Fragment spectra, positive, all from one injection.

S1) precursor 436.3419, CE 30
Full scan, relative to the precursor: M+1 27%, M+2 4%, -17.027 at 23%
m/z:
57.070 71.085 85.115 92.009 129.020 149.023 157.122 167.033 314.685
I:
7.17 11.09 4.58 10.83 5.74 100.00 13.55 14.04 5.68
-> Likely formula C26H42O4 ([M+NH4]+, ion C26H46NO4+). Likely class: Benzene and substituted derivatives. Retention 5.6 min.
Candidates for C26H42O4 [M+NH4]+, with the chance of each: Dinonyl phthalate, CCCCCCCCCOC(=O)c1ccccc1C(=O)OCCCCCCCCC 0.11; Octyl decyl phthalate, CCCCCCCCCCOC(=O)c1ccccc1C(=O)OCCCCCCCC 0.05; 1-O-heptyl 2-O-undecyl benzene-1,2-dicarboxylate, CCCCCCCCCCCOC(=O)c1ccccc1C(=O)OCCCCCCC 0.04; bis(2-ethylheptyl) benzene-1,2-dicarboxylate, CCCCCC(CC)COC(=O)c1ccccc1C(=O)OCC(CC)CCCCC 0.03; none of these 0.77
Peak assignments: 57.070 = C4H9+; 71.085 = C5H11+; 149.023 = C8H5O3+; 157.122 = C9H17O2+; 167.033 = C8H7O4+

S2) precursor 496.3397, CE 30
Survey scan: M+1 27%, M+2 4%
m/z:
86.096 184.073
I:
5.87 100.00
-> Composition C24H51NO7P+; not identified further. Likely class: Glycerophospholipids. Retention 6.0 min.
Peak assignments: 86.096 = C5H12N+; 184.073 = C5H15NO4P+

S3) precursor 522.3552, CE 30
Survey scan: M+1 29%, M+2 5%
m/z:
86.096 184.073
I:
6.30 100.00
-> Composition C26H53NO7P+; not identified further. Likely class: Glycerophospholipids. Retention 6.9 min.
Peak assignments: 86.096 = C5H12N+; 184.073 = C5H15NO4P+

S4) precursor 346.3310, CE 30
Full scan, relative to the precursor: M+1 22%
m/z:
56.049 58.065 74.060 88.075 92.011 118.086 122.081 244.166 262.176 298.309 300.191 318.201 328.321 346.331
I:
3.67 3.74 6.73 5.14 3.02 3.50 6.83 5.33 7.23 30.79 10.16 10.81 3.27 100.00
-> Composition C20H44NO3+; not identified further. Likely class: Organonitrogen compounds. Retention 6.3 min.
Candidates for C20H44NO3 [M]+, with the chance of each: CCCCCCCCCCCCCCCC[N+](O)(CCO)CCO (in silico) 0.16; none of these 0.84
Peak assignments: 56.049 = C3H6N+; 58.065 = C3H8N+; 74.060 = C3H8NO+; 88.075 = C4H10NO+; 118.086 = C5H12NO2+; 122.081 = C4H12NO3+; 298.309 = C19H40NO+; 328.321 = C20H42NO2+; 346.331 = precursor

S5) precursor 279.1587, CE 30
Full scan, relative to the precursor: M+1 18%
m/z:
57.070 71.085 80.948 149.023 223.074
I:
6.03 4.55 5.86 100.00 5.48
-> Composition C16H23O4+; not identified further. Likely class: Benzene and substituted derivatives. Retention 7.0 min.
Peak assignments: 57.070 = C4H9+; 71.085 = C5H11+; 149.023 = C8H5O3+

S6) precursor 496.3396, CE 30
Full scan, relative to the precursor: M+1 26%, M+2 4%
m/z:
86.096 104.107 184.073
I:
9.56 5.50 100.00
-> Lipid: LPC 16:0 (C24H50NO7P, [M+H]+). Retention 6.2 min.
Peak assignments: 86.096 = C5H12N+; 104.107 = C5H14NO+; 184.073 = C5H15NO4P+

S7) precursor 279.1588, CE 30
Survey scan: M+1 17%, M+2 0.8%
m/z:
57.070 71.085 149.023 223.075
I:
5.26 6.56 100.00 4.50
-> Composition C16H23O4+; not identified further. Likely class: Benzene and substituted derivatives. Retention 6.4 min.
Peak assignments: 57.070 = C4H9+; 71.085 = C5H11+; 149.023 = C8H5O3+

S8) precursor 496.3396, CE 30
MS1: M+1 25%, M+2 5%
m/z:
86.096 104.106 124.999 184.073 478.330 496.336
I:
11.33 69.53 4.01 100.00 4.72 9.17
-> LPC 16:0, C24H50NO7P, [M+H]+; lysophosphatidylcholine by its class-specific fragments. Branching and the place of the chain on the backbone are not determined. Retention 6.9 min.
Peak assignments: 86.096 = C5H12N+; 104.106 = C5H14NO+; 124.999 = C2H6O4P+; 184.073 = C5H15NO4P+; 496.336 = precursor

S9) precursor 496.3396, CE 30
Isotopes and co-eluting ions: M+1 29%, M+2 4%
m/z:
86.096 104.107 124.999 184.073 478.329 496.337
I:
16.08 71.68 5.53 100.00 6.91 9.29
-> Fragments are those of a lysophosphatidylcholine. Mass fits LPC 16:0, C24H50NO7P, as [M+H]+. Retention 6.8 min.
Peak assignments: 86.096 = C5H12N+; 104.107 = C5H14NO+; 124.999 = C2H6O4P+; 184.073 = C5H15NO4P+; 478.329 = C24H49NO6P+; 496.337 = precursor

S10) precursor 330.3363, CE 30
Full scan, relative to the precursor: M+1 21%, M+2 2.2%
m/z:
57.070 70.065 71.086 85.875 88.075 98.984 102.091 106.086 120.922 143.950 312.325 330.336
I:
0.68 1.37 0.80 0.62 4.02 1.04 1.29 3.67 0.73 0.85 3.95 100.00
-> Composition C20H44NO2+; not identified further. Retention 5.4 min.
Peak assignments: 57.070 = C4H9+; 71.086 = C5H11+; 312.325 = C20H42NO+; 330.336 = precursor

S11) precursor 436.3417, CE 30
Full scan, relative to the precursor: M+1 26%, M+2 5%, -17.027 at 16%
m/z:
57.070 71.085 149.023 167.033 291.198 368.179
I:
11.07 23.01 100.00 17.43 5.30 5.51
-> Likely formula C26H42O4 ([M+NH4]+, ion C26H46NO4+). Likely class: Benzene and substituted derivatives. Retention 6.7 min.
Candidates for C26H42O4 [M+NH4]+, with the chance of each: Dinonyl phthalate, CCCCCCCCCOC(=O)c1ccccc1C(=O)OCCCCCCCCC 0.10; bis(2-ethylheptyl) benzene-1,2-dicarboxylate, CCCCCC(CC)COC(=O)c1ccccc1C(=O)OCC(CC)CCCCC 0.05; Di(2,6-dimethyl-4-heptyl) phthalate, CC(C)CC(CC(C)C)OC(=O)c1ccccc1C(=O)OC(CC(C)C)CC(C)C 0.05; dinonan-2-yl benzene-1,3-dicarboxylate, CCCCCCCC(C)OC(=O)c1cccc(C(=O)OC(C)CCCCCCC)c1 0.04; none of these 0.76
Peak assignments: 57.070 = C4H9+; 71.085 = C5H11+; 149.023 = C8H5O3+; 167.033 = C8H7O4+

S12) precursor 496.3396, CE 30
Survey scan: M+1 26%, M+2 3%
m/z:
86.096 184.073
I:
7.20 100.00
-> Composition C24H51NO7P+; not identified further. Likely class: Glycerophospholipids. Retention 6.1 min.
Peak assignments: 86.096 = C5H12N+; 184.073 = C5H15NO4P+

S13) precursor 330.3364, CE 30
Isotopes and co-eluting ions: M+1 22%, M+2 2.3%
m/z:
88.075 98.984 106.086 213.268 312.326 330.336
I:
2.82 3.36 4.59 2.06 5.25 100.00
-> Composition C20H44NO2+; not identified further. Retention 5.8 min.
Candidates, with the chance of each: eicosanoate, CCCCCCCCCCCCCCCCCCCC(=O)O as [M+NH4]+ 0.30; 2-[hexadecyl(2-hydroxyethyl)amino]ethanol, CCCCCCCCCCCCCCCCN(CCO)CCO as [M+H]+ 0.04; none of these 0.66
Peak assignments: 88.075 = C4H10NO+; 106.086 = C4H12NO2+; 312.326 = C20H42NO+; 330.336 = precursor

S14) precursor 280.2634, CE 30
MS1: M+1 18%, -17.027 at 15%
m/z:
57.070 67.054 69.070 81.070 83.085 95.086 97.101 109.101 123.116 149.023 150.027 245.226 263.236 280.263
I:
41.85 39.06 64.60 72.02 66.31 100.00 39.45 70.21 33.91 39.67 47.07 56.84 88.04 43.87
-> Composition C18H34NO+; not identified further. Likely class: Fatty Acyls. Retention 5.6 min.
Peak assignments: 57.070 = C4H9+; 67.054 = C5H7+; 69.070 = C5H9+; 81.070 = C6H9+; 83.085 = C6H11+; 95.086 = C7H11+; 97.101 = C7H13+; 109.101 = C8H13+; 123.116 = C9H15+; 245.226 = C18H29+; 263.236 = C18H31O+; 280.263 = precursor

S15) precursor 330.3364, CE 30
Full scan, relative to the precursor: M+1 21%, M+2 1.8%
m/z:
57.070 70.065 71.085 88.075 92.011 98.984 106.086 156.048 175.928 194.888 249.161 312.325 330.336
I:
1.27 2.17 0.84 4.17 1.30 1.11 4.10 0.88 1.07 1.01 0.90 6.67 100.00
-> Composition C20H44NO2+; not identified further. Retention 5.7 min.
Peak assignments: 57.070 = C4H9+; 71.085 = C5H11+; 312.325 = C20H42NO+; 330.336 = precursor

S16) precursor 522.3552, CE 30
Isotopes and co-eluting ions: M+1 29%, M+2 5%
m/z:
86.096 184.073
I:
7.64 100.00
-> Composition C26H53NO7P+; not identified further. Likely class: Glycerophospholipids. Retention 6.5 min.
Peak assignments: 86.096 = C5H12N+; 184.073 = C5H15NO4P+

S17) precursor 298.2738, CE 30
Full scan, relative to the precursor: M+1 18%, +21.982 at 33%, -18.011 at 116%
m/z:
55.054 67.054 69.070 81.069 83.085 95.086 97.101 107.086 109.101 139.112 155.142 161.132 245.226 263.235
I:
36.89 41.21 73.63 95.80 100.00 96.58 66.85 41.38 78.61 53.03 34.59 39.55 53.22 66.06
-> Composition C18H36NO2+; not identified further. Retention 5.7 min.
Peak assignments: 55.054 = C4H7+; 67.054 = C5H7+; 69.070 = C5H9+; 81.069 = C6H9+; 83.085 = C6H11+; 95.086 = C7H11+; 97.101 = C7H13+; 107.086 = C8H11+; 109.101 = C8H13+; 139.112 = C9H15O+; 155.142 = C10H19O+; 161.132 = C12H17+; 245.226 = C18H29+

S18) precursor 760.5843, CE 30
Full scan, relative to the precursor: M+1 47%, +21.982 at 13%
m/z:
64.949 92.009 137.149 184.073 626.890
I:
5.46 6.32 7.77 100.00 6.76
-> phosphatidylcholine; PC 34:1; C42H82NO8P; [M+H]+. Sum composition; the individual chains are not resolved. Retention 6.6 min.
Peak assignments: 184.073 = C5H15NO4P+

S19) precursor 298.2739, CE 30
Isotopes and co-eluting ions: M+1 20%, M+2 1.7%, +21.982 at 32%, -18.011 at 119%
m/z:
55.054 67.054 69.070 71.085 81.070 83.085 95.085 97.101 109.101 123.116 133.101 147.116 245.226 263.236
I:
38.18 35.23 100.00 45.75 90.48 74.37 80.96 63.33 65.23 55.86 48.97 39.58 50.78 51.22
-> Composition C18H36NO2+; not identified further. Retention 5.6 min.
Peak assignments: 55.054 = C4H7+; 67.054 = C5H7+; 69.070 = C5H9+; 71.085 = C5H11+; 81.070 = C6H9+; 83.085 = C6H11+; 95.085 = C7H11+; 97.101 = C7H13+; 109.101 = C8H13+; 123.116 = C9H15+; 133.101 = C10H13+; 147.116 = C11H15+; 245.226 = C18H29+; 263.236 = C18H31O+

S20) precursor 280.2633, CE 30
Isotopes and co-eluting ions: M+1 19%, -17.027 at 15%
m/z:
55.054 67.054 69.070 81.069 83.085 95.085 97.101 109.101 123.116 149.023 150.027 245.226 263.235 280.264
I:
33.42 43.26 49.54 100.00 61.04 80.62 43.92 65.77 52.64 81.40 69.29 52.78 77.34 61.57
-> Composition C18H34NO+; not identified further. Retention 5.7 min.
Peak assignments: 55.054 = C4H7+; 67.054 = C5H7+; 69.070 = C5H9+; 81.069 = C6H9+; 83.085 = C6H11+; 95.085 = C7H11+; 97.101 = C7H13+; 109.101 = C8H13+; 123.116 = C9H15+; 245.226 = C18H29+; 280.264 = precursor

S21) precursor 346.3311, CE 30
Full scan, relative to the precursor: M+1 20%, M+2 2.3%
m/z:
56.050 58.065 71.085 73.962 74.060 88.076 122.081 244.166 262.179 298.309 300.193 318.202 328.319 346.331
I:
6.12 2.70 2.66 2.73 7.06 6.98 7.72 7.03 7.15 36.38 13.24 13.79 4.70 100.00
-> Composition C20H44NO3+; not identified further. Retention 6.4 min.
Candidates for C20H44NO3 [M]+, with the chance of each: CCCCCCCCCCCCCCCC[N+](O)(CCO)CCO (in silico) 0.16; none of these 0.84
Peak assignments: 56.050 = C3H6N+; 58.065 = C3H8N+; 71.085 = C5H11+; 74.060 = C3H8NO+; 88.076 = C4H10NO+; 122.081 = C4H12NO3+; 298.309 = C19H40NO+; 328.319 = C20H42NO2+; 346.331 = precursor

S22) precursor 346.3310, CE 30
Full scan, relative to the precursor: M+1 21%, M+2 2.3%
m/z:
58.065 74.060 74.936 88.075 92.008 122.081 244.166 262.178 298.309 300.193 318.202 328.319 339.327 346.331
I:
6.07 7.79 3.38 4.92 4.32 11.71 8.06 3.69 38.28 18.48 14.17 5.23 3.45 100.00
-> Composition C20H44NO3+; not identified further. Likely class: Organonitrogen compounds. Retention 6.2 min.
Candidates for C20H44NO3 [M]+, with the chance of each: CCCCCCCCCCCCCCCC[N+](O)(CCO)CCO (in silico) 0.16; none of these 0.84
Peak assignments: 58.065 = C3H8N+; 74.060 = C3H8NO+; 88.075 = C4H10NO+; 122.081 = C4H12NO3+; 298.309 = C19H40NO+; 346.331 = precursor

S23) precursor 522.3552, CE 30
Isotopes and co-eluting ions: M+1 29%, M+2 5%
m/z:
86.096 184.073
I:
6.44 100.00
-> Composition C26H53NO7P+; not identified further. Likely class: Glycerophospholipids. Retention 7.0 min.
Peak assignments: 86.096 = C5H12N+; 184.073 = C5H15NO4P+

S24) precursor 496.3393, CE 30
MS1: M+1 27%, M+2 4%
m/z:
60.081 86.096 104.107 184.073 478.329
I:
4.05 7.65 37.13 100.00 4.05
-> Level 3: LPC 16:0 | C24H50NO7P | [M+H]+. Retention 6.6 min.
Peak assignments: 60.081 = C3H10N+; 86.096 = C5H12N+; 104.107 = C5H14NO+; 184.073 = C5H15NO4P+; 478.329 = C24H49NO6P+

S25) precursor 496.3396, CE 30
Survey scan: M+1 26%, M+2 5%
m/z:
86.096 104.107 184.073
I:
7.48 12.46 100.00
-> Lipid: LPC 16:0 (C24H50NO7P, [M+H]+). Retention 6.4 min.
Peak assignments: 86.096 = C5H12N+; 104.107 = C5H14NO+; 184.073 = C5H15NO4P+

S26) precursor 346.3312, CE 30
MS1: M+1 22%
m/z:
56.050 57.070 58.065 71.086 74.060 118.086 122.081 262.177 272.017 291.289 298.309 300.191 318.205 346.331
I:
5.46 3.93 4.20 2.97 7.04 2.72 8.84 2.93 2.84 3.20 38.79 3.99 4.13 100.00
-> Composition C20H44NO3+; not identified further. Retention 6.7 min.
Candidates for C20H44NO3 [M]+, with the chance of each: CCCCCCCCCCCCCCCC[N+](O)(CCO)CCO (in silico) 0.16; none of these 0.84
Peak assignments: 56.050 = C3H6N+; 57.070 = C4H9+; 58.065 = C3H8N+; 71.086 = C5H11+; 74.060 = C3H8NO+; 118.086 = C5H12NO2+; 122.081 = C4H12NO3+; 298.309 = C19H40NO+; 346.331 = precursor

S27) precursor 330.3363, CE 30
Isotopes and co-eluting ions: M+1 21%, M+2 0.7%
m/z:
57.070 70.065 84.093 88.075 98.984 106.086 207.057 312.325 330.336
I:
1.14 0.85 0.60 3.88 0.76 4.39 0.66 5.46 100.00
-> Composition C20H44NO2+; not identified further. Retention 5.5 min.
Peak assignments: 57.070 = C4H9+; 312.325 = C20H42NO+; 330.336 = precursor

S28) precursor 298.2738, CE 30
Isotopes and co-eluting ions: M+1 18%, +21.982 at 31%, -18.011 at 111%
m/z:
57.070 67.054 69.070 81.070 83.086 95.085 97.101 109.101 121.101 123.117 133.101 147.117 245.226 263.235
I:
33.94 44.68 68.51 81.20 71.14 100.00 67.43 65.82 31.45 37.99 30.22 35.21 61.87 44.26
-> Composition C18H36NO2+; not identified further. Retention 5.5 min.
Peak assignments: 57.070 = C4H9+; 67.054 = C5H7+; 69.070 = C5H9+; 81.070 = C6H9+; 83.086 = C6H11+; 95.085 = C7H11+; 97.101 = C7H13+; 109.101 = C8H13+; 121.101 = C9H13+; 123.117 = C9H15+; 133.101 = C10H13+; 147.117 = C11H15+; 245.226 = C18H29+; 263.235 = C18H31O+

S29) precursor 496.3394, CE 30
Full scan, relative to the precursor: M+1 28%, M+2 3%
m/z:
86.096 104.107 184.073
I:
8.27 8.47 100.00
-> [M+H]+ of LPC 16:0, C24H50NO7P (rule-based lipid annotation). Retention 6.5 min.
Peak assignments: 86.096 = C5H12N+; 104.107 = C5H14NO+; 184.073 = C5H15NO4P+

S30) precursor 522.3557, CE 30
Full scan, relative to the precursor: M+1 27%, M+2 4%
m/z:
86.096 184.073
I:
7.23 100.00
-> Composition C26H53NO7P+; not identified further. Likely class: Glycerophospholipids. Retention 6.7 min.
Peak assignments: 86.096 = C5H12N+; 184.073 = C5H15NO4P+

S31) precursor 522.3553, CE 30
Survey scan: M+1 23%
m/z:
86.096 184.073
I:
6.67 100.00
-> Composition C26H53NO7P+; not identified further. Likely class: Glycerophospholipids. Retention 6.4 min.
Peak assignments: 86.096 = C5H12N+; 184.073 = C5H15NO4P+

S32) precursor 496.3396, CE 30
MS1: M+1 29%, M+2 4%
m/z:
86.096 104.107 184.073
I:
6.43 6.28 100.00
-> Level 3: LPC 16:0 | C24H50NO7P | [M+H]+. Retention 6.3 min.
Peak assignments: 86.096 = C5H12N+; 104.107 = C5H14NO+; 184.073 = C5H15NO4P+

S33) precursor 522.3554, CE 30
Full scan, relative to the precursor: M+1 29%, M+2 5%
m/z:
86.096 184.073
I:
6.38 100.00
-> Composition C26H53NO7P+; not identified further. Likely class: Glycerophospholipids. Retention 6.8 min.
Peak assignments: 86.096 = C5H12N+; 184.073 = C5H15NO4P+

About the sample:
Organism or sample type: Mus musculus
MS platform: Thermo Q Exactive Orbitrap
This injection: time: 96 h; genotype: wild type; strain: 3T3-L1; dose: 100 uM; material: differentiated adipocytes (cultured cells); treatment: branched-chain fatty acid mix (iso-FA 16:0, iso-FA 17:0, anteiso-FA 17:0)
Dataset: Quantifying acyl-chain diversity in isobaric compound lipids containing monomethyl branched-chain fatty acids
